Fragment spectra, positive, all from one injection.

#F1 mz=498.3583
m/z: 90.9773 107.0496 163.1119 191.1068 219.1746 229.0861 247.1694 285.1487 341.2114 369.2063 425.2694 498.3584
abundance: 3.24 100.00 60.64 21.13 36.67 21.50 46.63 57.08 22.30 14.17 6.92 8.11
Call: Composition C31H48NO4+; not identified further. Confidence 0.98. tR 10.7 min.
Peaks:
  m/z 498.3584 C31H48NO4+ (precursor)
  m/z 425.2694 C27H37O4+ (loss of C4H11N)
  m/z 369.2063 C23H29O4+
  m/z 341.2114 C22H29O3+
  m/z 285.1487 C18H21O3+
  m/z 247.1694 C16H23O2+
  m/z 229.0861 C14H13O3+
  m/z 219.1746 C15H23O+
  m/z 191.1068 C12H15O2+
  m/z 163.1119 C11H15O+
  m/z 107.0496 C7H7O+

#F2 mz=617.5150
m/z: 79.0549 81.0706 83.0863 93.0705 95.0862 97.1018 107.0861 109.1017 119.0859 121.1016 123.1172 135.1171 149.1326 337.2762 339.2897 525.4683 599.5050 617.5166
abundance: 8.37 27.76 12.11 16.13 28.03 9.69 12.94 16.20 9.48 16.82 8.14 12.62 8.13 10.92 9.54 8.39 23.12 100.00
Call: Best ion formula, uncertain: C39H69O5+. Confidence 0.70. tR 10.8 min.
Peaks:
  m/z 617.5166 C39H69O5+ (precursor)
  m/z 599.5050 C39H67O4+ (loss of H2O)
  m/z 525.4683 C36H61O2+ (loss of C3H8O3)
  m/z 339.2897 C21H39O3+
  m/z 337.2762 C21H37O3+
  m/z 149.1326 C11H17+
  m/z 135.1171 C10H15+
  m/z 123.1172 C9H15+
  m/z 121.1016 C9H13+
  m/z 119.0859 C9H11+
  m/z 109.1017 C8H13+
  m/z 107.0861 C8H11+
  m/z 97.1018 C7H13+
  m/z 95.0862 C7H11+
  m/z 93.0705 C7H9+
  m/z 83.0863 C6H11+
  m/z 81.0706 C6H9+
  m/z 79.0549 C6H7+

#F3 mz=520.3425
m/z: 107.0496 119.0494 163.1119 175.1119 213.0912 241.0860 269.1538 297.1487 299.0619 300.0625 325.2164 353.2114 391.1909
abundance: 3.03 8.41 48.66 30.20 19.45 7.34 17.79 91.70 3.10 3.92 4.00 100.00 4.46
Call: Likely formula C33H42O4 ([M+NH4]+, ion C33H46NO4+). Confidence 0.95. tR 10.4 min.
Peaks:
  m/z 391.1909 C25H27O4+
  m/z 353.2114 C23H29O3+
  m/z 325.2164 C22H29O2+
  m/z 297.1487 C19H21O3+
  m/z 269.1538 C18H21O2+
  m/z 241.0860 C15H13O3+
  m/z 213.0912 C14H13O2+
  m/z 175.1119 C12H15O+
  m/z 163.1119 C11H15O+
  m/z 119.0494 C8H7O+

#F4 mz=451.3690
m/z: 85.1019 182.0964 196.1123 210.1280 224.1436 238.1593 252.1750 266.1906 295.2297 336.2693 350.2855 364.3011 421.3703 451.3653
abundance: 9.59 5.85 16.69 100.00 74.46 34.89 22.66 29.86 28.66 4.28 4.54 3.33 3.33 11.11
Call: Ion C30H47N2O+; neutral C30H46N2O, RDBE 9; structure open. tR 11.4 min.
Peaks:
  m/z 451.3653 C30H47N2O+ (precursor)
  m/z 350.2855 C25H36N+
  m/z 336.2693 C24H34N+
  m/z 295.2297 C21H29N+•
  m/z 266.1906 C19H24N+
  m/z 252.1750 C18H22N+
  m/z 238.1593 C17H20N+
  m/z 224.1436 C16H18N+
  m/z 210.1280 C15H16N+
  m/z 196.1123 C14H14N+
  m/z 182.0964 C13H12N+
  m/z 85.1019 C6H13+

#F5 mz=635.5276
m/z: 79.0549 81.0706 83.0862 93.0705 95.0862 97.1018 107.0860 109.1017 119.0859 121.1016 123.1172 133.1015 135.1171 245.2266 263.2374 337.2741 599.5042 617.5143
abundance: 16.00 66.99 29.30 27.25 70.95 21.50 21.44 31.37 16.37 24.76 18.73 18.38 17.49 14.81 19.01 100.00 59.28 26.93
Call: Likely formula C39H70O6 ([M+H]+, ion C39H71O6+). Class: Fatty Acyls. Confidence 0.97. tR 10.8 min.
Peaks:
  m/z 617.5143 C39H69O5+ (loss of H2O)
  m/z 599.5042 C39H67O4+ (loss of 2 H2O)
  m/z 337.2741 C21H37O3+
  m/z 263.2374 C18H31O+
  m/z 245.2266 C18H29+
  m/z 135.1171 C10H15+
  m/z 133.1015 C10H13+
  m/z 123.1172 C9H15+
  m/z 121.1016 C9H13+
  m/z 119.0859 C9H11+
  m/z 109.1017 C8H13+
  m/z 107.0860 C8H11+
  m/z 97.1018 C7H13+
  m/z 95.0862 C7H11+
  m/z 93.0705 C7H9+
  m/z 83.0862 C6H11+
  m/z 81.0706 C6H9+
  m/z 79.0549 C6H7+

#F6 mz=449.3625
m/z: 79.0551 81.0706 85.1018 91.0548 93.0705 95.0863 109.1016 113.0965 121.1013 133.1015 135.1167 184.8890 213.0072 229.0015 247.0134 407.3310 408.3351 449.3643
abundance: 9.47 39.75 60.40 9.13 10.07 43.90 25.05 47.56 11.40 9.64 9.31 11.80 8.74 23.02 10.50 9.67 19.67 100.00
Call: Composition C28H49O4+; not identified further. Confidence 0.96. tR 10.4 min.
Peaks:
  m/z 449.3643 C28H49O4+ (precursor)
  m/z 135.1167 C10H15+
  m/z 133.1015 C10H13+
  m/z 121.1013 C9H13+
  m/z 113.0965 C7H13O+
  m/z 109.1016 C8H13+
  m/z 95.0863 C7H11+
  m/z 93.0705 C7H9+
  m/z 91.0548 C7H7+
  m/z 85.1018 C6H13+
  m/z 81.0706 C6H9+
  m/z 79.0551 C6H7+
Possible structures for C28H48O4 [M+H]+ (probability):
  Typhasterol, CC(C)C(C)C(O)C(O)C(C)C1CCC2C3CC(=O)C4CC(O)CCC4(C)C3CCC12C (0.25)
  CC(C)C(C)CC(O)C(C)C1CCC2C3CC(=O)C4CC(O)C(O)CC4(C)C3CCC12C (0.08)
  other (0.67)

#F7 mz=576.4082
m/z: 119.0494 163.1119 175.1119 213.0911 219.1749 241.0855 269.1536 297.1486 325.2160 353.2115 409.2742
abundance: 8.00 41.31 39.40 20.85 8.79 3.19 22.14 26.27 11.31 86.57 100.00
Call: Likely formula C37H50O4 ([M+NH4]+, ion C37H54NO4+). Class: Benzene and substituted derivatives. Confidence 0.96. tR 10.7 min.
Peaks:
  m/z 409.2742 C27H37O3+
  m/z 353.2115 C23H29O3+
  m/z 297.1486 C19H21O3+
  m/z 269.1536 C18H21O2+
  m/z 219.1749 C15H23O+
  m/z 213.0911 C14H13O2+
  m/z 175.1119 C12H15O+
  m/z 163.1119 C11H15O+
  m/z 119.0494 C8H7O+

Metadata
MS platform: Q Exactive
Study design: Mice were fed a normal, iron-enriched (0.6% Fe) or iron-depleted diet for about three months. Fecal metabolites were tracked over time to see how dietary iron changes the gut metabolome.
Run type: blank
Method: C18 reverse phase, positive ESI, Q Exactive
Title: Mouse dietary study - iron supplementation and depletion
